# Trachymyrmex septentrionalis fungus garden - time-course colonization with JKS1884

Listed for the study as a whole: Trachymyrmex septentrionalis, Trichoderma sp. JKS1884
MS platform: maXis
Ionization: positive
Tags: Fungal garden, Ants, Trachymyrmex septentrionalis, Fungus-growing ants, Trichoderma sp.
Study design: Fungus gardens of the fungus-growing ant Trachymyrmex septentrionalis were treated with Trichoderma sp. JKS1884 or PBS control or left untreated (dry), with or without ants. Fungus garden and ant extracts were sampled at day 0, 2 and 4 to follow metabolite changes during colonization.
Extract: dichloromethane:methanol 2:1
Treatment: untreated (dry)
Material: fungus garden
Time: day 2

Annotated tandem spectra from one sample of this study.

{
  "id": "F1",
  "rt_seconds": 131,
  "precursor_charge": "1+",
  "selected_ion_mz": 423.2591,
  "ms2": [[423.262,10,"C21H35N4O5+ precursor"],[331.222,6],[311.178,13],[310.173,31],[214.125,10],[213.124,100,"C10H17N2O3+"],[211.143,32],[195.114,16,"C10H15N2O2+"],[191.121,7],[183.151,26,"C10H19N2O+"],[163.026,6],[136.075,7],[121.087,6,"C5H13O3+"],[98.065,6]]
}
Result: C21H35N4O5+; most likely C21H34N4O5 as [M+H]+. No structure assigned. Class: Polypeptides.
Possible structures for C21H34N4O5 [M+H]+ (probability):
- CC(C)CC(N)C(=O)N1CCCC1C(=O)N1CCCC1C(=O)N1CCCC1C(=O)O (in silico): 0.10
- CCC(C)C(N)C(=O)N1CCCC1C(=O)N1CCCC1C(=O)N1CCCC1C(=O)O (in silico): 0.09
- none of these: 0.81

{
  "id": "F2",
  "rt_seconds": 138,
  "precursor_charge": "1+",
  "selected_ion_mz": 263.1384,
  "ms2": [[220.065,6],[219.114,12,"C12H15N2O2+ loss of C2H4O"],[207.108,7],[199.073,7],[163.109,8,"C6H15N2O3+"],[158.022,6],[135.097,6],[130.067,7],[121.086,11],[120.081,100,"C8H10N+"],[110.079,7],[103.055,24,"C8H7+"],[98.064,7],[95.092,8]]
}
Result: C14H19N2O3+; most likely C14H18N2O3 as [M+H]+. No structure assigned. Class: Carboxylic acids and derivatives.

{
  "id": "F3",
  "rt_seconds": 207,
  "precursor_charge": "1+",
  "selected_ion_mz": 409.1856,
  "ms2": [[407.200,13],[244.108,17,"C13H14N3O2+"],[216.113,100,"C12H14N3O+"],[199.088,17,"C12H11N2O+"],[198.106,31,"C14H14O+•"],[187.086,81,"C11H11N2O+"],[181.074,12],[171.093,17,"C11H11N2+"],[170.066,26],[169.074,25],[159.093,51,"C10H11N2+"],[144.085,18],[132.081,85,"C9H10N+"],[120.082,35,"C8H10N+"]]
}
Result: The ion is C22H25N4O4+. Class: Carboxylic acids and derivatives.

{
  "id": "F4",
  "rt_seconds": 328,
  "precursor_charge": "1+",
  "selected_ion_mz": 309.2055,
  "ms2": [[291.197,10,"C18H27O3+ loss of H2O"],[246.193,21],[245.190,100,"C17H25O+ loss of CH2O2 + H2O"],[217.195,9,"C16H25+ loss of C2H4O4"],[193.123,11,"C12H17O2+"],[177.128,11,"C12H17O+"],[175.113,31,"C12H15O+"],[165.092,14,"C10H13O2+"],[151.112,9,"C10H15O+"],[149.096,9,"C10H13O+"],[147.119,10],[133.101,12,"C10H13+"],[109.030,8,"C6H5O2+"],[105.072,13]]
}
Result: The ion is C18H29O4+.

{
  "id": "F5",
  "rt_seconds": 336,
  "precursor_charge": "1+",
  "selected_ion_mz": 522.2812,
  "ms2": [[338.277,19],[337.274,100,"C21H37O3+"],[287.076,4],[186.994,5],[186.077,6,"C8H12NO4+"],[185.076,8],[184.077,10,"C12H10NO+"],[173.023,12],[161.137,8],[141.090,4],[140.068,4],[133.101,7,"C10H13+"],[121.104,4],[95.089,12]]
}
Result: The ion is C24H45NO9P+. Class: Glycerophospholipids.

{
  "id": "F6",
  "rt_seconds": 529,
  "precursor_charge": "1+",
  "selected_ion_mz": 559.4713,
  "ms2": [[559.466,26],[280.236,30],[279.233,100,"C18H31O2+"],[173.134,26,"C13H17+"],[159.118,27,"C12H15+"],[149.136,44],[137.136,28],[133.102,55,"C10H13+"],[131.088,26],[123.118,37,"C9H15+"],[121.104,44],[119.087,27,"C9H11+"],[109.103,66],[95.088,70]]
}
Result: The ion is C36H63O4+. Class: Fatty Acyls.

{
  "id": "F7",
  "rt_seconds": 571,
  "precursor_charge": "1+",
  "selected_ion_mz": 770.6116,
  "ms2": [[591.556,4],[590.547,6],[573.544,5],[572.538,15],[300.292,4],[291.284,4],[290.282,14],[280.263,13],[263.255,18],[262.253,100,"C18H32N+"],[250.251,7],[234.232,4],[233.223,8],[184.074,10,"C9H12O4+•"]]
}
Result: Lipid HexCer 38:2;O3 (C44H83NO9, [M+H]+); chains and positions are not fixed.
